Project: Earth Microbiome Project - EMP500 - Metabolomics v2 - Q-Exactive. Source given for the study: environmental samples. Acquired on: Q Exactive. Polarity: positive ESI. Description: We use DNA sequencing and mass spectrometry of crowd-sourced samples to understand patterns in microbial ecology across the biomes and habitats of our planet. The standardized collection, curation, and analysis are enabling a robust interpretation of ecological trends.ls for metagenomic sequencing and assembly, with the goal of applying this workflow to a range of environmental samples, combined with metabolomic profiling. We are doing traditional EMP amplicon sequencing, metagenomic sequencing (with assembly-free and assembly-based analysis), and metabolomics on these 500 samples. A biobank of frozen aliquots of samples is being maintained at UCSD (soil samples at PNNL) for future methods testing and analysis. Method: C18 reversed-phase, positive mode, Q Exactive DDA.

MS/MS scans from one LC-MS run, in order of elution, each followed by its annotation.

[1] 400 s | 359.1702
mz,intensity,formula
229.0341,18,C9H9O7+
215.0186,12,C8H7O7+
201.0392,83,C8H9O6+
197.0077,28,C8H5O6+
187.0236,71,C7H7O6+
183.0287,78,C8H7O5+
173.0443,19,C7H9O5+
169.0131,51,C7H5O5+
159.0288,15,C6H7O5+
155.0338,100,C7H7O4+
151.0025,22,
141.0181,69,C6H5O4+
123.0076,52,
57.0703,19,C4H9+
Likely formula C17H26O8 ([M+H]+, ion C17H27O8+).

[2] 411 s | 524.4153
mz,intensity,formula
327.2016,16,C14H31O8+
177.1124,16,
133.0859,71,
125.1325,23,C9H17+
111.1168,36,C8H15+
109.1011,7,C8H13+
97.1012,23,C7H13+
89.0597,100,
85.1012,12,C6H13+
83.0857,13,C6H11+
71.0859,7,C5H11+
69.0702,30,C5H9+
57.0704,14,C4H9+
55.0548,7,C4H7+
Likely formula C27H54O8 ([M+NH4]+, ion C27H58NO8+).

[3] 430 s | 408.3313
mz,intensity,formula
209.1026,33,C8H17O6+
191.0907,19,C8H15O5+
163.0965,96,C7H15O4+
147.1016,22,C7H15O3+
133.0858,30,
103.0752,40,C5H11O2+
103.0390,71,C4H7O3+
89.0597,100,
87.0441,65,C4H7O2+
85.1013,63,C6H13+
77.0599,16,C3H9O2+
71.0858,100,C5H11+
59.0496,47,C3H7O+
57.0703,94,C4H9+
Likely formula C21H42O6 ([M+NH4]+, ion C21H46NO6+). Class: Carboxylic acids and derivatives.
Structure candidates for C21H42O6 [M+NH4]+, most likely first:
  2-[2-[2-(2-tridecoxyethoxy)ethoxy]ethoxy]acetic acid, CCCCCCCCCCCCCOCCOCCOCCOCC(=O)O, p=30%
  other, p=70%

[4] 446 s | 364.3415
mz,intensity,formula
347.3144,24,C20H43O4+
151.0966,100,C6H15O4+
133.0862,25,
119.0856,10,C9H11+
119.0695,13,C5H11O3+
107.0702,13,C4H11O3+
103.0393,9,C4H7O3+
89.0598,88,
85.1013,65,C6H13+
71.0859,74,C5H11+
57.0704,67,C4H9+
Likely formula C20H42O4 ([M+NH4]+, ion C20H46NO4+). Class: Organooxygen compounds.
Structure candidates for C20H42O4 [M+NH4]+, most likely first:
  2-[2-(2-tetradecoxyethoxy)ethoxy]ethanol, CCCCCCCCCCCCCCOCCOCCOCCO, p=44%
  other, p=56%

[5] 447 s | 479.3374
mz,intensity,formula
461.3238,11,
415.3224,4,
397.3115,3,
283.1750,8,
219.0055,6,
191.0103,7,
177.1122,10,
133.0860,38,
89.0598,100,
85.1013,31,C6H13+
83.0857,6,C6H11+
71.0858,48,C5H11+
69.0702,6,C5H9+
57.0704,45,C4H9+
Ion formula C28H47O6+; adduct and structure open.
